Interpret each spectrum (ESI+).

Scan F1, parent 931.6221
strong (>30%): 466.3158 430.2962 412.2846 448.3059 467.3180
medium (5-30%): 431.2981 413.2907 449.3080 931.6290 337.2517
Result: Composition C52H87N2O12+; not identified further. Likely class: Steroids and steroid derivatives. Elutes at 302 s.
Annotated peaks: 931.6290 C52H87N2O12+ precursor; 466.3158 C26H44NO6+; 448.3059 C26H42NO5+; 430.2962 C26H40NO4+; 412.2846 C26H38NO3+; 337.2517 C24H33O+

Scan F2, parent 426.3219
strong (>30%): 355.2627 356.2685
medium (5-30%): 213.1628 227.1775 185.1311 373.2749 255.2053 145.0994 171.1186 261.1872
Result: cholic acid, CC(CCC(=O)O)C1CCC2C3C(O)CC4CC(O)CCC4(C)C3CC(O)C12C or a close isomer (C24H40O5, [M+NH4]+). Likely class: Steroids and steroid derivatives. Elutes at 331 s.
Candidates for C24H40O5 [M+NH4]+, with the chance of each: 0.44 cholic acid, CC(CCC(=O)O)C1CCC2C3C(O)CC4CC(O)CCC4(C)C3CC(O)C12C; 0.07 CC(CCC(=O)O)C1C(O)CC2C3C(O)CC4CCCCC4(C)C3CC(O)C21C; 0.06 1,3,12-Trihydroxycholan-24-oic acid, CC(CCC(=O)O)C1CCC2C3CCC4CC(O)CC(O)C4(C)C3CC(O)C12C; 0.05 avicholic acid, CC(CCC(=O)O)C1C(O)CC2C3C(O)CC4CC(O)CCC4(C)C3CCC21C; 0.05 Cygnocholic acid, CC(CCC(=O)O)C1CC(O)C2C3C(O)CC4CC(O)CCC4(C)C3CCC12C; 0.33 not listed
Annotated peaks: 373.2749 C24H37O3+; 355.2627 C24H35O2+; 213.1628 C16H21+; 185.1311 C14H17+

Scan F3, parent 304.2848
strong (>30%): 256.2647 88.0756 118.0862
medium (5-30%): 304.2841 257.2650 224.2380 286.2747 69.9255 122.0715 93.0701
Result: Composition C17H38NO3+; not identified further. Elutes at 358 s.
Annotated peaks: 304.2841 C17H38NO3+ precursor; 286.2747 C17H36NO2+; 256.2647 C16H34NO+; 224.2380 C15H30N+; 118.0862 C5H12NO2+; 93.0701 C7H9+; 88.0756 C4H10NO+

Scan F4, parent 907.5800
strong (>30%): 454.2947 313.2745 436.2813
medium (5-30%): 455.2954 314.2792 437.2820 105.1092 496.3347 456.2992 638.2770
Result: Composition C42H89N2O14P2+; not identified further. Likely class: Glycerophospholipids. Elutes at 406 s.

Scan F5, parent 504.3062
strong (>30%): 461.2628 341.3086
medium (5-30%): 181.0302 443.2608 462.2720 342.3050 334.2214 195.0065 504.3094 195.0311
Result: Composition C23H48NNaO7P+; not identified further. Likely class: Glycerophospholipids. Elutes at 435 s.
Annotated peaks: 504.3094 C23H48NNaO7P+ precursor; 461.2628 C21H43NaO7P+

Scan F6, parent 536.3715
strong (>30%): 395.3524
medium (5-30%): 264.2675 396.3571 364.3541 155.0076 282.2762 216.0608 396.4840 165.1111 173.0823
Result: Composition C27H55NO7P+; not identified further. Elutes at 495 s.
Annotated peaks: 395.3524 C25H47O3+; 264.2675 C18H34N+; 173.0823 C11H11NO+•; 165.1111 C7H17O4+

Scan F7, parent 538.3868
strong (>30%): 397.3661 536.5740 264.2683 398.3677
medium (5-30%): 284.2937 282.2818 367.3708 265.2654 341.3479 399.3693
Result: Level 3: LPE 22:0 | C27H56NO7P | [M+H]+. Elutes at 528 s.
Annotated peaks: 397.3661 C25H49O3+; 284.2937 C18H38NO+; 264.2683 C18H34N+

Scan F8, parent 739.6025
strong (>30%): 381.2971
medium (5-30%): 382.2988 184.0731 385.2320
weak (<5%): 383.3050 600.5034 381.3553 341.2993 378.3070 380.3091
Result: Composition C42H84NaO8+; not identified further. Elutes at 557 s.

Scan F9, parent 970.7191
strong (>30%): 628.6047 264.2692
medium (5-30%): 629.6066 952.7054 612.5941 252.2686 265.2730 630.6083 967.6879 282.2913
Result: Likely formula C54H99NO13 ([M+H]+, ion C54H100NO13+). Likely class: Sphingolipids. Elutes at 571 s.
Annotated peaks: 952.7054 C54H98NO12+; 628.6047 C42H78NO2+; 612.5941 C38H78NO4+; 264.2692 C18H34N+; 252.2686 C17H34N+

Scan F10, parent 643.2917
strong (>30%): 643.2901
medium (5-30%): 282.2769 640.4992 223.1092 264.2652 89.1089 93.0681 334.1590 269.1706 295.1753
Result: Not annotated. Elutes at 584 s.

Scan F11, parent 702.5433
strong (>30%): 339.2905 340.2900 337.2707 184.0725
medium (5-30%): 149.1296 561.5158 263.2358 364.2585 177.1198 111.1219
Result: Composition C39H77NO7P+; not identified further. Likely class: Glycerophospholipids. Elutes at 749 s.
Annotated peaks: 364.2585 C18H39NO4P+; 339.2905 C21H39O3+; 263.2358 C18H31O+

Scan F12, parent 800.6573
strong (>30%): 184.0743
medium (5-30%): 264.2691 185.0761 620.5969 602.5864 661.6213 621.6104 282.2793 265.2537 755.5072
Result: Lipid: PC O-38:2 (C46H90NO7P, [M+H]+). Elutes at 787 s.
Annotated peaks: 661.6213 C40H86O4P+; 620.5969 C40H78NO3+; 602.5864 C40H76NO2+; 282.2793 C18H36NO+; 265.2537 C18H33O+; 264.2691 C18H34N+

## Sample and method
Study organism: Pseudomonas aeruginosa group
Acquired on: maXis
Setting: pH 8
Health: cystic fibrosis
Material: sputum culture in artificial CF medium
Project: WinCF pH Experiments
Tags: cystic fibrosis
